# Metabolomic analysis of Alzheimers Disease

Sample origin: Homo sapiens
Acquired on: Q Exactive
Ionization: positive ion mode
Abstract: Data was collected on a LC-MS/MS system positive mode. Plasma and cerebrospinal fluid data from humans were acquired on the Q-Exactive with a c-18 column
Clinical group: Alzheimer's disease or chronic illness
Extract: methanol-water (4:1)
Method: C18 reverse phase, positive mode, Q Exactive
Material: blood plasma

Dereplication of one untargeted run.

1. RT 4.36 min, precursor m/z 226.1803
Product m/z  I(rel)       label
226.180      100.00       C13H24NO2+ precursor
180.175      88.92        C12H22N+ loss of CH2O2
163.148      36.28        C12H19+ loss of CH5NO2
81.071       29.88        C6H9+
83.086       27.71        C6H11+
95.086       26.59        C7H11+
107.086      20.31        C8H11+
97.102       19.40        C7H13+
121.102      17.86        C9H13+
69.071       13.46        C5H9+
Annotation?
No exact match. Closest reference: FA 13:1;O2 ([M+H-H2O]+ 227.1642), shifted by -0.9840 (+HN -O). Ion formula C13H24NO2+. Likely change: O replaced by NH (such as acid to amide). Treat the relationship as a lead only.

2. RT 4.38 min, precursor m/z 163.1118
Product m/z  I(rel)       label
107.050      100.00       C7H7O+ loss of C4H8
135.081      48.29        C9H11O+ loss of C2H4
163.112      23.94        C11H15O+ precursor
105.034      3.77
What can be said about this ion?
Ion formula C11H15O+; adduct and structure open. Estimated probability 1.00.
Possible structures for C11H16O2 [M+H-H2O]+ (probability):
  1-(4-ethoxyphenyl)propan-1-ol, CCOc1ccc(C(O)CC)cc1: 14%
  something else: 86%

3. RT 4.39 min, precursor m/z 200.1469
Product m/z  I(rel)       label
200.147      100.00       C11H22NS+ precursor
116.053      59.86        C5H10NS+ loss of C6H12
117.960      18.26
99.027       17.83        C5H7S+
57.071       17.65        C4H9+
69.071       14.25        C5H9+
183.121      12.81        C11H19S+ loss of NH3
74.007       12.13        C2H4NS+
90.038       11.43        C3H8NS+
83.086       10.41        C6H11+
Annotation?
Ion formula C11H22NS+; adduct and structure open. Estimated probability 0.96.

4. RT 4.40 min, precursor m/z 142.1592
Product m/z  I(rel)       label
142.159      100.00       C9H20N+ precursor
69.071       70.51        C5H9+ loss of C4H11N
118.968      58.89
83.086       43.21        C6H11+ loss of C3H9N
55.055       31.74        C4H7+ loss of C5H13N
113.965      18.66
131.975      12.56
59.931       10.08
59.061       8.37
57.071       6.35         C4H9+ loss of C5H11N
Which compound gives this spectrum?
Ion formula C9H20N+; adduct and structure open. Estimated probability 1.00.

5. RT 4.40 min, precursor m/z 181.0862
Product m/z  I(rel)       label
181.086      100.00       C10H13O3+ precursor
163.076      29.83        C10H11O2+ loss of H2O
139.039      25.78        C7H7O3+ loss of C3H6
153.055      20.29        C8H9O3+ loss of C2H4
71.050       13.48        C4H7O+
121.029      6.73         C7H5O2+ loss of C3H8O
135.081      6.40         C9H11O+ loss of CH2O2
135.044      5.47         C8H7O2+ loss of C2H6O
79.055       4.02         C6H7+
95.086       3.63         C7H11+ loss of C3H2O3
What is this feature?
C10H13O3+; most likely C10H12O3 as [M+H]+. No structure assigned. Estimated probability 0.81.
Possible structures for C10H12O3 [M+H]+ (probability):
  1-(2,4-Dihydroxyphenyl)-1-butanone, CCCC(=O)c1ccc(O)cc1O: 7%
  4-hydroxy-6-[(E)-pent-1-enyl]pyran-2-one, CCCC=Cc1cc(O)cc(=O)o1: 5%
  something else: 88%

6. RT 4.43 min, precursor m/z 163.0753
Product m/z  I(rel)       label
107.050      100.00       C7H7O+ loss of C3H4O
135.081      50.63        C9H11O+ loss of CO
71.050       20.46        C4H7O+ loss of C6H4O
163.076      8.09         C10H11O2+ precursor
105.034      5.72         C7H5O+ loss of C3H6O
107.086      3.22
140.030      2.71
91.055       2.68
139.982      2.41
79.055       2.31
Which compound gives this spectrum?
Ion formula C10H11O2+; adduct and structure open. Estimated probability 1.00.

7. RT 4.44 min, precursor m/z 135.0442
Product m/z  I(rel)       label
107.050      100.00       C7H7O+ loss of CO
135.044      35.74        C8H7O2+ precursor
107.086      21.44
93.071       21.03
65.039       18.88        C5H5+ loss of C3H2O2
79.055       16.41        C6H7+ loss of C2O2
93.034       9.84         C6H5O+ loss of C2H2O
91.055       8.65         C7H7+ loss of CO2
95.050       5.42
105.071      3.12
What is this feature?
Ion formula C8H7O2+; adduct and structure open. Estimated probability 1.00.

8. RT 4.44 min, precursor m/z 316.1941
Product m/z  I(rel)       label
258.153      100.00       C13H24NO2S+ loss of C3H6O
132.012      41.92        C4H6NO2S+
215.110      26.98        C11H19O2S+
316.194      7.92         C16H30NO3S+ precursor
212.147      7.30         C12H22NS+
86.007       6.52         C3H4NS+
154.159      4.46         C10H20N+
87.027       3.79
229.038      3.38
109.102      3.32
Which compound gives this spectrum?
C16H30NO3S+; most likely C16H29NO3S as [M+H]+. No structure assigned. Likely class: Carboxylic acids and derivatives. Estimated probability 0.97.

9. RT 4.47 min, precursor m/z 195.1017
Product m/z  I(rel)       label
195.102      100.00       C11H15O3+ precursor
177.091      95.21        C11H13O2+ loss of H2O
136.048      20.48
135.045      9.77         C8H7O2+ loss of C3H8O
58.066       7.42
55.019       7.32         C3H3O+
148.978      5.80
95.086       5.69         C7H11+
151.112      5.40         C10H15O+ loss of CO2
81.070       4.29         C6H9+
What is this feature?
C11H15O3+; most likely C11H14O3 as [M+H]+. No structure assigned. Estimated probability 0.92.
Possible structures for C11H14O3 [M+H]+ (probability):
  Cc1ccc(C(C)C)c(O)c1C(=O)O: 10%
  something else: 90%

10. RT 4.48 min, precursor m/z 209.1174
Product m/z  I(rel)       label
209.117      100.00       C12H17O3+ precursor
153.055      53.66        C8H9O3+ loss of C4H8
139.039      33.96        C7H7O3+ loss of C5H10
135.044      19.90        C8H7O2+ loss of C4H10O
57.071       8.37         C4H9+
135.081      5.00         C9H11O+ loss of C3H6O2
121.029      4.49         C7H5O2+ loss of C5H12O
191.107      1.81
69.071       1.59
107.050      1.34
Annotation?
Ion formula C12H17O3+; adduct and structure open. Estimated probability 1.00.

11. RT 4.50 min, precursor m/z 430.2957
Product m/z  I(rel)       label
412.285      100.00       C26H38NO3+ loss of H2O
337.253      82.96        C24H33O+ loss of C2H7NO3
319.242      48.07        C24H31+
209.133      37.21        C16H17+
76.040       35.72        C2H6NO2+
158.081      26.22        C7H12NO3+ (piece *C(C)CCC(=O)NCC(=O)O)
227.143      25.10        C16H19O+
213.164      22.19        C16H21+
199.148      19.01        C15H19+
430.296      15.43        C26H40NO4+ precursor
Which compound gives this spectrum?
[M+H-2H2O]+ of glycocholic acid (C26H43NO6); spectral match. CC(CCC(=O)NCC(=O)O)C1CCC2C3C(O)CC4CC(O)CCC4(C)C3CC(O)C12C. Belongs to Lipids and lipid-like molecules / Steroids and steroid derivatives.

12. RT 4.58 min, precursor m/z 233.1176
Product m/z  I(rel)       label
149.060      100.00       C9H9O2+ loss of C5H8O
205.123      66.55        C13H17O2+ loss of CO
233.117      19.68        C14H17O3+ precursor
121.029      19.48        C7H5O2+
69.034       10.92        C4H5O+
177.091      3.37
Annotation?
Ion formula C14H17O3+; adduct and structure open. Likely class: Organooxygen compounds. Estimated probability 1.00.

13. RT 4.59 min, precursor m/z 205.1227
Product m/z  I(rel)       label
149.060      100.00       C9H9O2+ loss of C4H8
205.123      60.16        C13H17O2+ precursor
121.029      24.50        C7H5O2+ loss of C6H12
113.964      3.75
177.091      3.11
131.975      2.09
Best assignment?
Ion formula C13H17O2+; adduct and structure open. Likely class: Organooxygen compounds. May be an in-source fragment. Estimated probability 0.99.

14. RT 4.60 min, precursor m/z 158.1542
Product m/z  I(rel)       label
158.154      100.00       C9H20NO+ precursor
102.092      40.70        C5H12NO+ loss of C4H8
57.071       11.49        C4H9+
125.003      2.65
88.076       1.64         C4H10NO+ loss of C5H10
97.008       1.35
116.107      1.33
106.992      1.14
What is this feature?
C9H20NO+; most likely C9H19NO as [M+H]+. No structure assigned. Estimated probability 0.97.

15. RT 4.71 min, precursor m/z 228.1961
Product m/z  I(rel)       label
95.086       100.00       C7H11+
175.148      66.46        C13H19+ loss of 2 H2O + NH3
109.102      57.42        C8H13+
83.086       49.80        C6H11+
81.070       47.24        C6H9+
67.055       34.42        C5H7+
97.102       29.86        C7H13+
133.101      26.59        C10H13+ loss of C3H13NO2
193.159      25.27        C13H21O+ loss of H2O + NH3
119.086      21.29        C9H11+
Which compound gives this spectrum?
Ion formula C13H26NO2+; adduct and structure open. Likely class: Fatty Acyls. Estimated probability 1.00.

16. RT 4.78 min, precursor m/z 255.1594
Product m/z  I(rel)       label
195.138      100.00       C12H19O2+ loss of C2H4O2
109.102      17.93        C8H13+
139.076      14.33        C8H11O2+
149.133      13.66        C11H17+
151.148      13.04        C11H19+
57.071       10.04        C4H9+
167.143      9.49         C11H19O+ loss of C3H4O3
255.159      9.20         C14H23O4+ precursor
137.096      8.37         C9H13O+
95.086       5.22         C7H11+
What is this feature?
Ion formula C14H23O4+; adduct and structure open. Estimated probability 0.99.

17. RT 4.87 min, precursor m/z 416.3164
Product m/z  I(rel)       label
76.040       100.00       C2H6NO2+
416.316      40.82        C26H42NO3+ precursor
323.274      34.01        C24H35+ loss of C2H7NO3
341.284      25.78
85.066       19.79        C5H9O+
135.117      19.07        C10H15+
81.071       16.21        C6H9+
213.164      13.81        C16H21+
149.133      13.49        C11H17+
107.086      13.42        C8H11+
What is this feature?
Ion formula C26H42NO3+; adduct and structure open. Likely class: Steroids and steroid derivatives. Estimated probability 1.00.

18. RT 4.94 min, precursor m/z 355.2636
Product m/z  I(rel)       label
355.263      100.00       C24H35O2+ precursor
213.164      13.26        C16H21+
159.117      10.77        C12H15+
145.101      10.68        C11H13+
245.154      9.17         C16H21O2+
199.148      7.83         C15H19+
107.086      6.85         C8H11+
105.070      6.54         C8H9+
147.117      6.43         C11H15+
133.102      6.38         C10H13+
What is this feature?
Ion formula C24H35O2+; adduct and structure open. Likely class: Steroids and steroid derivatives. Estimated probability 1.00.

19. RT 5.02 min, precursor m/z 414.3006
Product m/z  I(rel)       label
414.301      100.00       C26H40NO3+ precursor
76.040       81.45        C2H6NO2+
339.269      58.50        C24H35O+ loss of C2H5NO2
321.258      51.03        C24H33+ loss of C2H7NO3
215.180      42.75        C16H23+
158.081      40.87        C7H12NO3+
201.164      40.50        C15H21+
161.133      33.40        C12H17+
175.148      29.98        C13H19+
147.117      29.08        C11H15+
Which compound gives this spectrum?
Ion formula C26H40NO3+; adduct and structure open. Likely class: Steroids and steroid derivatives. Estimated probability 1.00.

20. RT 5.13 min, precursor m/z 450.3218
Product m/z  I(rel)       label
414.301      100.00       C26H40NO3+ loss of 2 H2O
339.270      46.51        C24H35O+
321.259      27.29        C24H33+
76.040       24.10        C2H6NO2+
357.281      17.65
135.118      14.07        C10H15+
159.118      12.96        C12H15+
149.133      12.68        C11H17+
81.071       12.49        C6H9+
158.082      12.41        C7H12NO3+
What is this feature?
Tentative: Glycoursodeoxycholic acid (C26H43NO5, [M+H]+), CC(CCC(=O)NCC(=O)O)C1CCC2C3C(O)CC4CC(O)CCC4(C)C3CCC12C, or a close isomer. Alternative with the same formula: glycodeoxycholic acid (CC(CCC(=O)NCC(=O)O)C1CCC2C3CCC4CC(O)CCC4(C)C3CC(O)C12C). Class: Lipids and lipid-like molecules / Steroids and steroid derivatives.
